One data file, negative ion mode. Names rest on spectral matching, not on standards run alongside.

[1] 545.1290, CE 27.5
61.9883, 0.127 / 78.9591, 0.213 O3P- / 96.9696, 0.041 H2O4P- / 125.0357, 1.000 C5H5N2O2- / 191.0351, 0.031 / 191.0560, 0.052 / 195.0063, 0.109 C5H8O6P- / 321.0488, 0.032 / 419.0860, 0.127 / 545.1292, 0.194 precursor
Annotation: Composition C20H26N4O12P-; not identified further. Likely class: Pyrimidine nucleotides. Confidence 0.99.

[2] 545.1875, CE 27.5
59.0138, 0.211 C2H3O2- / 60.9931, 0.137 CHO3- / 61.9883, 0.065 / 71.0138, 0.216 C3H3O2- / 73.0296, 0.077 C3H5O2- / 85.0295, 0.113 C4H5O2- / 88.9881, 1.000 C2HO4- / 89.0245, 0.066 C3H5O3- / 93.0346, 0.076 C6H5O- / 101.0244, 0.138 C4H5O3- / 113.0245, 0.104 C5H5O3- / 137.0244, 0.156 C7H5O3- / 161.0456, 0.073 C6H9O5- / 399.2384, 0.094
Annotation: Best ion formula, uncertain: C24H33O14-. Confidence 0.58.

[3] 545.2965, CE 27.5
59.0138, 1.000 C2H3O2- / 71.0138, 0.765 C3H3O2- / 73.0295, 0.378 C3H5O2- / 85.0295, 0.468 C4H5O2- / 89.0245, 0.374 C3H5O3- / 101.0244, 0.807 C4H5O3- / 113.0245, 0.314 C5H5O3- / 119.0351, 0.281 C4H7O4- / 143.0350, 0.273 C6H7O4- / 161.0456, 0.239 C6H9O5- / 163.0613, 0.577 C6H11O5- / 205.0717, 0.520 C8H13O6- / 399.2386, 0.605 C21H35O7- / 545.2963, 0.405 precursor
Annotation: Likely formula C27H46O11 ([M-H]-, ion C27H45O11-). Confidence 0.97.

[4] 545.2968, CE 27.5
59.0138, 0.807 C2H3O2- / 71.0138, 1.000 C3H3O2- / 73.0294, 0.283 C3H5O2- / 85.0295, 0.455 C4H5O2- / 89.0244, 0.516 C3H5O3- / 101.0244, 0.665 C4H5O3- / 113.0245, 0.414 C5H5O3- / 119.0350, 0.267 C4H7O4- / 143.0350, 0.125 C6H7O4- / 161.0455, 0.441 C6H9O5- / 163.0611, 0.126 C6H11O5- / 179.0561, 0.122 C6H11O6- / 399.2386, 0.214 C21H35O7- / 545.2966, 0.594 precursor
Annotation: Likely formula C27H46O11 ([M-H]-, ion C27H45O11-). Confidence 0.99.

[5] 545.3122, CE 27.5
105.0347, 0.101 C7H5O- / 132.0219, 0.070 / 133.0297, 0.408 C8H5O2- / 134.0377, 0.176 C8H6O2-• / 160.0166, 0.386 / 161.0246, 0.206 C9H5O3- / 175.0401, 0.860 C10H7O3- / 193.0505, 0.091 C10H9O4- / 295.2276, 0.128 / 327.1607, 0.067 C20H23O4- / 439.2491, 0.071 C27H35O5- / 453.2646, 0.256 C28H37O5- loss of C3H8O3 / 471.2748, 0.496 / 545.3112, 1.000 precursor
Annotation: Composition C31H45O8-; not identified further. Confidence 0.97.

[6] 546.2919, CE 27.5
59.0138, 0.113 C2H3O2- / 61.9883, 1.000 / 71.0138, 0.087 C3H3O2- / 85.0296, 0.033 / 89.0245, 0.036 / 101.0242, 0.044 C4H5O3- / 113.0245, 0.034
Annotation: Level 4: C26H44NO11-.

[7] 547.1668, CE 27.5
59.0138, 0.407 C2H3O2- / 61.9882, 0.092 / 71.0138, 0.166 C3H3O2- / 73.0293, 0.060 C3H5O2- / 89.0245, 0.149 C3H5O3- / 101.0245, 0.231 C4H5O3- / 107.0504, 0.169 C7H7O- / 119.0352, 0.110 C4H7O4- / 121.0297, 0.081 C7H5O2- / 161.0245, 0.328 C9H5O3- / 163.0612, 0.090 C6H11O5- / 179.0350, 1.000 C9H7O4- / 189.0189, 0.115 / 205.0716, 0.082 C8H13O6-
Annotation: Composition C23H31O15-; not identified further. Confidence 0.99.
Ranked candidates for C23H32O15 [M-H]-: COC(=O)C1=COC(OC2OC(COC3OC(C)C(O)C(O)C3O)C(O)C(O)C2O)C2C(C(=O)O)=CCC12, p=0.11 | something else, p=0.89

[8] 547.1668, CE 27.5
59.0138, 0.203 C2H3O2- / 71.0138, 0.184 C3H3O2- / 89.0244, 0.159 C3H5O3- / 101.0245, 0.101 C4H5O3- / 149.0244, 0.411 C8H5O3- / 164.0479, 0.418 C9H8O3-• / 175.0036, 0.267 / 190.0271, 0.838 C10H6O4-• / 205.0505, 1.000 C11H9O4- / 223.0611, 0.908 C11H11O5- / 265.0715, 0.329 C13H13O6- / 295.0816, 0.094 / 325.0936, 0.121 C15H17O8- / 547.1665, 0.733 precursor
Annotation: [M-H]- of Sibiricose A1 (C23H32O15); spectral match. COc1cc(C=CC(=O)OCC2OC(OC3(CO)OC(CO)C(O)C3O)C(O)C(O)C2O)cc(OC)c1O A positional isomer or stereoisomer could give the same spectrum.

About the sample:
Source given for the study: Arundina graminifolia
Instrument: Q Exactive
Data set: Reference metabolome of Arundina graminifolia, several tissues, redundant spectra removed
